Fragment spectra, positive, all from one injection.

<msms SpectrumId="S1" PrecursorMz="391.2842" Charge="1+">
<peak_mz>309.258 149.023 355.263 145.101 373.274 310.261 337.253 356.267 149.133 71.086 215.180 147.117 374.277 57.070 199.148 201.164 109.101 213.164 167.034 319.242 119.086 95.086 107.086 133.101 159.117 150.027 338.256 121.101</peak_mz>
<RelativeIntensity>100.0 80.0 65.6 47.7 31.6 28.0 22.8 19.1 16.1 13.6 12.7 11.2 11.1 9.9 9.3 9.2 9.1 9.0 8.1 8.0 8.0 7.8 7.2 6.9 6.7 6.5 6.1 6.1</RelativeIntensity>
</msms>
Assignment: Losses: H2O (water) to 373.274, H4O2 (two waters) to 355.263. [M+H]+, C24H38O4, CC(CCC(=O)O)C1CCC2C3CCC4CC(O)CCC4(C)C3CC(=O)C12C, 12-Ketolithocholic acid [level 2]. Belongs to Lipids and lipid-like molecules / Steroids and steroid derivatives. Eluted at 4.7 min.

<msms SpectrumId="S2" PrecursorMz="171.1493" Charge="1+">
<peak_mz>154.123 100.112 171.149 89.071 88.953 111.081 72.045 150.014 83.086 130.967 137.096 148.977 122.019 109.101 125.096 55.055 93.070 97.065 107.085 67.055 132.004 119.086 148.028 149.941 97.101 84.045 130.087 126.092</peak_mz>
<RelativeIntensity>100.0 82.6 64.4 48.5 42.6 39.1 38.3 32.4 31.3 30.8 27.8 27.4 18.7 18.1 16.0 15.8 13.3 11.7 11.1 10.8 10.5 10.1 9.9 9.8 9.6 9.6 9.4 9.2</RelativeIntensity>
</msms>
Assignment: Fragment formulas: 154.123 C9H16NO+, 100.112 C6H14N+. C9H19N2O+; most likely C9H18N2O as [M+H]+. No structure assigned. Eluted at 4.6 min.

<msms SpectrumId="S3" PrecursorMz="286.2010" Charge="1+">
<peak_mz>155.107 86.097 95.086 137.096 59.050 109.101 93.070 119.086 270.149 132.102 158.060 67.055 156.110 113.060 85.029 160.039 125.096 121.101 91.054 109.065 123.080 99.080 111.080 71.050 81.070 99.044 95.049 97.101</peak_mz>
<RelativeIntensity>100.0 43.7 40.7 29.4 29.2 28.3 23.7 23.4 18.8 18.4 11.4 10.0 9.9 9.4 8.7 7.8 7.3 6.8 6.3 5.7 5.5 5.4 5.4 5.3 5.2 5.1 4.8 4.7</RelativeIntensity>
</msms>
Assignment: Main product ions: 155.107 C9H15O2+, 95.086 C7H11+. Composition C15H28NO4+; not identified further. Eluted at 4.2 min.

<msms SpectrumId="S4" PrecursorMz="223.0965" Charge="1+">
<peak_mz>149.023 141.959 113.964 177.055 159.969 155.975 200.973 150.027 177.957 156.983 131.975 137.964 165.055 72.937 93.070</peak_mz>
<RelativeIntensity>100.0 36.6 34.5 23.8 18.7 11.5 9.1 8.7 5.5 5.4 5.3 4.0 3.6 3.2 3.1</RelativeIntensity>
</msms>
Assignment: Peaks explained: 177.055 C10H9O3+, 149.023 C8H5O3+. Best structure, with high confidence: Diethyl phthalate, CCOC(=O)c1ccccc1C(=O)OCC (C12H14O4, [M+H]+). Class: Benzene and substituted derivatives. Eluted at 4.5 min.
Candidates for C12H14O4 [M+H]+, with the chance of each: Diethyl phthalate, CCOC(=O)c1ccccc1C(=O)OCC, p=95%; something else, p=5%

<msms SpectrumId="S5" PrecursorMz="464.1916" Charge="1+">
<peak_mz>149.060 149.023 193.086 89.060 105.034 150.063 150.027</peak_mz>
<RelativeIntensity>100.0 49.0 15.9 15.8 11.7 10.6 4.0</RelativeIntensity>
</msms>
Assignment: Peaks explained: 193.086 C11H13O3+, 149.060 C9H9O2+, 149.023 C8H5O3+, 105.034 C7H5O+, 89.060 C4H9O2+. C23H30NO9+; most likely C23H26O9 as [M+NH4]+. No structure assigned. Class: Benzene and substituted derivatives. Eluted at 4.3 min.
Candidates for C23H26O9 [M+NH4]+, with the chance of each: O=C(OCCOCCOC(=O)c1ccccc1C(=O)OCCOCCO)c1ccccc1 (in silico), p=23%; something else, p=77%

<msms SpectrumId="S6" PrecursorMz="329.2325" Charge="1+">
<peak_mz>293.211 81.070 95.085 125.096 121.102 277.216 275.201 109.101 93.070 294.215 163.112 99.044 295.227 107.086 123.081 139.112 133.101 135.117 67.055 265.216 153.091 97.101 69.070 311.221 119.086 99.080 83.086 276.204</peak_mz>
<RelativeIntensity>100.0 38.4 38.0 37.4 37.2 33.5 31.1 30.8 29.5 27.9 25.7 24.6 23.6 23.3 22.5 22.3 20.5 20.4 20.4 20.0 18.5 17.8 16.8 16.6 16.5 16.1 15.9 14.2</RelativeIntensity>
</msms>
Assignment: Fragment formulas: 293.211 C18H29O3+, 95.085 C7H11+, 81.070 C6H9+. Composition C18H33O5+; not identified further. Eluted at 4.5 min.

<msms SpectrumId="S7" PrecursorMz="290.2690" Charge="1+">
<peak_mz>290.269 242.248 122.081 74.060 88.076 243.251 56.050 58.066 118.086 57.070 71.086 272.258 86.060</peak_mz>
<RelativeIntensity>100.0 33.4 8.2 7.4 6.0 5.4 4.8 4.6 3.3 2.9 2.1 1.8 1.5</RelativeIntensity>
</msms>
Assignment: Fragment formulas: 242.248 C15H32NO+, 122.081 C4H12NO3+. C16H36NO3+; most likely C16H35NO3 as [M+H]+. No structure assigned. Class: Organonitrogen compounds. Eluted at 4.3 min.
Candidates for C16H35NO3 [M+H]+, with the chance of each: N,N-bis(2-hydroxyethyl)dodecan-1-amine oxide, CCCCCCCCCCCC[N+]([O-])(CCO)CCO, p=49%; something else, p=51%

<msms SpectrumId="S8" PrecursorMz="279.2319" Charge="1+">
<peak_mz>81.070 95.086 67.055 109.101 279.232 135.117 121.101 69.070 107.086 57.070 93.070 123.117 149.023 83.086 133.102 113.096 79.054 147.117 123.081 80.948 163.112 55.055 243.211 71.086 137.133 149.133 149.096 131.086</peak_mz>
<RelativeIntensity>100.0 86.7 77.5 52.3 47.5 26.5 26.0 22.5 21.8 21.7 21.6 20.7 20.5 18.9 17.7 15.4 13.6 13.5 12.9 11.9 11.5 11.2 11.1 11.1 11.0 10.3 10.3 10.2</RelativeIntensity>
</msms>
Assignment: Fragment formulas: 95.086 C7H11+, 81.070 C6H9+. Composition C18H31O2+; not identified further. Class: Fatty Acyls. Eluted at 4.5 min.

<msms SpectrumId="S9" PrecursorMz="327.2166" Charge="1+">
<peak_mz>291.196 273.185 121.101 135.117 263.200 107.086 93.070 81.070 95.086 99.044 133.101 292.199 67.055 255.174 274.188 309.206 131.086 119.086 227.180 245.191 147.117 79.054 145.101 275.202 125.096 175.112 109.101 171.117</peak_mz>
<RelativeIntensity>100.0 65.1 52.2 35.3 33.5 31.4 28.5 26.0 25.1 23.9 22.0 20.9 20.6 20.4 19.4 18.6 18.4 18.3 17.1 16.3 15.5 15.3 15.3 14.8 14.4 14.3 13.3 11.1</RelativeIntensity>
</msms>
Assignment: Fragments: 291.196 C18H27O3+, 273.185 C18H25O2+. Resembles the [M+H-H2O]+ spectrum of FA 18:2;O3 (m/z 311.2217); the precursor differs by +O. Ion formula C18H31O5+. Suggests an extra oxygen (hydroxylated or oxidized form). The scaffold is a hypothesis. Eluted at 4.5 min.

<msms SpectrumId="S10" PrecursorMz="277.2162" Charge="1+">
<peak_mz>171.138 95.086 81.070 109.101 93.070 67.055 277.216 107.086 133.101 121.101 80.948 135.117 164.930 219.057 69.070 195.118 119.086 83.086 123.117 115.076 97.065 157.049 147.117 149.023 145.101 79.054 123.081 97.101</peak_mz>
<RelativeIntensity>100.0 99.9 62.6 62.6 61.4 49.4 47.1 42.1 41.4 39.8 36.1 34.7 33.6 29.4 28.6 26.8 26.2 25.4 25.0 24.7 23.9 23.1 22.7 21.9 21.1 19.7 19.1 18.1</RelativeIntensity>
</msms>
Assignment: Main product ions: 171.138 C10H19O2+, 95.086 C7H11+, 81.070 C6H9+. Composition C18H29O2+; not identified further. Eluted at 4.3 min.

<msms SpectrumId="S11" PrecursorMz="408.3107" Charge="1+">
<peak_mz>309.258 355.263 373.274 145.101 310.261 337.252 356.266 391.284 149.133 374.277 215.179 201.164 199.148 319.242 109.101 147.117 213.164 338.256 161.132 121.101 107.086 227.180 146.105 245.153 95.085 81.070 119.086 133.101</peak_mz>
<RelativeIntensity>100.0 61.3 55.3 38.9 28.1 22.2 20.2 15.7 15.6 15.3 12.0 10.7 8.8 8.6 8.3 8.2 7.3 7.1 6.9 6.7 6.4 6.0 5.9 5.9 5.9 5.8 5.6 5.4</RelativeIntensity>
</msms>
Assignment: Fragment formulas: 373.274 C24H37O3+, 355.263 C24H35O2+, 309.258 C23H33+, 145.101 C11H13+. Formula C24H38O4, ion [M+NH4]+. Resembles 12-Ketolithocholic acid (CC(CCC(=O)O)C1CCC2C3CCC4CC(O)CCC4(C)C3CC(=O)C12C) but not peak for peak; possibly an isomer. (Lipids and lipid-like molecules > Steroids and steroid derivatives). Eluted at 4.7 min.

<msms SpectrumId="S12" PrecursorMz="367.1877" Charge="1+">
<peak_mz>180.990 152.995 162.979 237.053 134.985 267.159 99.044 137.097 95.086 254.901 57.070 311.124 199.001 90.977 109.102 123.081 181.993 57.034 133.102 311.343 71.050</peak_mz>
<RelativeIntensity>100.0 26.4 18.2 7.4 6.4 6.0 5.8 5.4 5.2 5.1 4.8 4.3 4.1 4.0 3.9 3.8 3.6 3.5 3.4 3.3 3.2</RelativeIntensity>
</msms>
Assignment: Peaks explained: 237.053 C8H14O6P+, 180.990 C4H6O6P+, 162.979 C4H4O5P+, 152.995 C3H6O5P+. C16H32O7P+; most likely C16H31O7P as [M+H]+. No structure assigned. Class: Organic phosphonic acids and derivatives. Eluted at 4.3 min.
Candidates for C16H31O7P [M+H]+, with the chance of each: CCCCOC(=O)CC(C(=O)O)P(=O)(OCCCC)OCCCC (in silico), p=7%; CCCCOC(=O)CC(C(=O)OCCCC)P(=O)(OCC)OCC (in silico), p=5%; something else, p=88%

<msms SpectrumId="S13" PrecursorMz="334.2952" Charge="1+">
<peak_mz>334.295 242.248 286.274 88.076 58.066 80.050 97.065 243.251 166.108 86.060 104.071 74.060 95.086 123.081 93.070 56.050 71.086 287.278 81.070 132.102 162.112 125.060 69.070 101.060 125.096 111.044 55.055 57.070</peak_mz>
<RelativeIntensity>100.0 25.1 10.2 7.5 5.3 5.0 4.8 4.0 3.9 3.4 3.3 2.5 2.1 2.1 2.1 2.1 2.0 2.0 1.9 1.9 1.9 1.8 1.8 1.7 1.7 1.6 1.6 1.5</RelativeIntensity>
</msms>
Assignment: Fragment formulas: 286.274 C17H36NO2+, 242.248 C15H32NO+, 88.076 C4H10NO+, 58.066 C3H8N+. Composition C18H40NO4+; not identified further. Eluted at 4.3 min.

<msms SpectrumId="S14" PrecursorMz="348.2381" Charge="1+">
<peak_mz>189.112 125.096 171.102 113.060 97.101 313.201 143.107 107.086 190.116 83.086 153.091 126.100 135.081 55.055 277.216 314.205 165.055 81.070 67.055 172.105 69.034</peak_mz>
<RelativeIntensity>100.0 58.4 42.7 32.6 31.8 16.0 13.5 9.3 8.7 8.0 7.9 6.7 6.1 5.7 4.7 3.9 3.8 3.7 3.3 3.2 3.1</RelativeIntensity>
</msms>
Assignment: Fragments: 313.201 C17H29O5+, 189.112 C9H17O4+, 171.102 C9H15O3+, 125.096 C8H13O+, 113.060 C6H9O2+, 97.101 C7H13+. C17H34NO6+; most likely C17H30O6 as [M+NH4]+. No structure assigned. Class: Fatty Acyls. Eluted at 4.4 min.

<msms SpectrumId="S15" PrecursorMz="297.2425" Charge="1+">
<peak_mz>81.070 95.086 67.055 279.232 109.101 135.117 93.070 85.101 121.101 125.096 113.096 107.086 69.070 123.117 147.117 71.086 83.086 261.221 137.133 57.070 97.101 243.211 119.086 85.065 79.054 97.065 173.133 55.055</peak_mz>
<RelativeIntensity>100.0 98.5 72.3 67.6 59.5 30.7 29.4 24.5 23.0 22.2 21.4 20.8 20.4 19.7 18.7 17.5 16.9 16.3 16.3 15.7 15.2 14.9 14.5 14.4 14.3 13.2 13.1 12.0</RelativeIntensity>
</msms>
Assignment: Fragment formulas: 95.086 C7H11+, 81.070 C6H9+, 67.055 C5H7+. Composition C18H33O3+; not identified further. Eluted at 4.5 min.

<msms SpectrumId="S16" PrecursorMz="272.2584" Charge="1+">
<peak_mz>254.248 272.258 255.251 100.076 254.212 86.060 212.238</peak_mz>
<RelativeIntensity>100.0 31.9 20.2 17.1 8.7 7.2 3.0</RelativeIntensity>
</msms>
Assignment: Assigned ions: 254.248 C16H32NO+, 100.076 C5H10NO+, 86.060 C4H8NO+. C16H34NO2+; most likely C16H33NO2 as [M+H]+. No structure assigned. Eluted at 4.3 min.
Candidates for C16H33NO2 [M+H]+, with the chance of each: CCCCCCCCCCCCN1CCOC(O)C1 (in silico), p=11%; something else, p=89%

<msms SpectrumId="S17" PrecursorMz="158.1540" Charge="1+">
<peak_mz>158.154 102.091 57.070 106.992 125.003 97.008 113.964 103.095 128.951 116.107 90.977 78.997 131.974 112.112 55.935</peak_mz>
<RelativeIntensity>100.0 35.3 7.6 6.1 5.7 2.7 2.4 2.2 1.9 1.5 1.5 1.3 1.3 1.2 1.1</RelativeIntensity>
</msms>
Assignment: Assigned ions: 116.107 C6H14NO+, 102.091 C5H12NO+, 57.070 C4H9+. Composition C9H20NO+; not identified further. Eluted at 4.1 min.

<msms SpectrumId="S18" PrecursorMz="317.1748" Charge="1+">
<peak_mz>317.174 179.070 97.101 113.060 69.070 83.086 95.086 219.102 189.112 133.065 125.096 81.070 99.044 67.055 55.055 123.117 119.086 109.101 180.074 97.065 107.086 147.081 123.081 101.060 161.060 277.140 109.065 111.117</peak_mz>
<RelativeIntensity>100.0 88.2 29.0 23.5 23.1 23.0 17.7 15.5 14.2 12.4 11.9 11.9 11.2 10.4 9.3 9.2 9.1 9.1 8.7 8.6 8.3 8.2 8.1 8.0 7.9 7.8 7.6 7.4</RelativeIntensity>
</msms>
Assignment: Fragment formulas: 179.070 C10H11O3+, 113.060 C6H9O2+, 97.101 C7H13+, 69.070 C5H9+. Composition C19H25O4+; not identified further. Eluted at 4.6 min.

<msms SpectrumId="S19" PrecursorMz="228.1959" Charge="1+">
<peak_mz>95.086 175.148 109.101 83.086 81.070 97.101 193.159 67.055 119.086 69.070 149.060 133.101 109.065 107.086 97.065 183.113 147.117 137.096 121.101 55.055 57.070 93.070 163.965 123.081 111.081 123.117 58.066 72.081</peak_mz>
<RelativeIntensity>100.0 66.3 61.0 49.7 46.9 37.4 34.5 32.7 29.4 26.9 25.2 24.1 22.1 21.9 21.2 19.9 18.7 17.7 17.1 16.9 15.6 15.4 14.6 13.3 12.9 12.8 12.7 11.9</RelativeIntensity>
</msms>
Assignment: Peaks explained: 175.148 C13H19+, 109.101 C8H13+, 95.086 C7H11+, 83.086 C6H11+. Composition C13H26NO2+; not identified further. Class: Fatty Acyls. Eluted at 4.5 min.

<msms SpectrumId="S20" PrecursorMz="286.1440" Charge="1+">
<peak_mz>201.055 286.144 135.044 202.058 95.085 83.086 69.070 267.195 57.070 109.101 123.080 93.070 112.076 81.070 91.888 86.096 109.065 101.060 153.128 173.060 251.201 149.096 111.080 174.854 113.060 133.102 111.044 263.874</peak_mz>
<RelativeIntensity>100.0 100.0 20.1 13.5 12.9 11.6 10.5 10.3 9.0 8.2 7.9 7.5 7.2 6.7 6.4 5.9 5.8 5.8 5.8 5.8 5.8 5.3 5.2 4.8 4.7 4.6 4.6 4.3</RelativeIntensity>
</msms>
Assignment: Fragments: 201.055 C12H9O3+, 135.044 C8H7O2+. Composition C17H20NO3+; not identified further. Class: Benzodioxoles. Eluted at 4.6 min.

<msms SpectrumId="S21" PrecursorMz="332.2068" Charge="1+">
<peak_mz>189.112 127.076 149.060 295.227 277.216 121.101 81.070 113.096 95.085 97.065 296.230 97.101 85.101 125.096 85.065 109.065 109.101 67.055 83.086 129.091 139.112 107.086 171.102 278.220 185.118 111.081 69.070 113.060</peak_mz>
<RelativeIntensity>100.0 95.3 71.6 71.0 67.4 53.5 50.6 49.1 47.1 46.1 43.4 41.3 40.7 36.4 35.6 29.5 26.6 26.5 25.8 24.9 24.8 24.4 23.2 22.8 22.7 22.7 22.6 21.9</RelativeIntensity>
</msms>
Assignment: Fragments: 189.112 C9H17O4+, 149.060 C9H9O2+, 127.076 C7H11O2+, 121.101 C9H13+. C16H30NO6+; most likely C16H26O6 as [M+NH4]+. No structure assigned. Eluted at 4.1 min.

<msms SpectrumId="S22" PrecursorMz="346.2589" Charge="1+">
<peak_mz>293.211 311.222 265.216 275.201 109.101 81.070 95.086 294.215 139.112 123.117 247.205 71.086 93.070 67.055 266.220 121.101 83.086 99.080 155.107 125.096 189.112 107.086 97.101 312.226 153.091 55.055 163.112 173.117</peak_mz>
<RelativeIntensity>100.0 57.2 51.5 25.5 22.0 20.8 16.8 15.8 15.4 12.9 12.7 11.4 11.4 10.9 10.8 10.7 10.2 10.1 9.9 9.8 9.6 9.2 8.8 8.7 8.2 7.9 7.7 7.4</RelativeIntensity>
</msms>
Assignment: C18H36NO5+; most likely C18H32O5 as [M+NH4]+. No structure assigned. Eluted at 4.6 min.
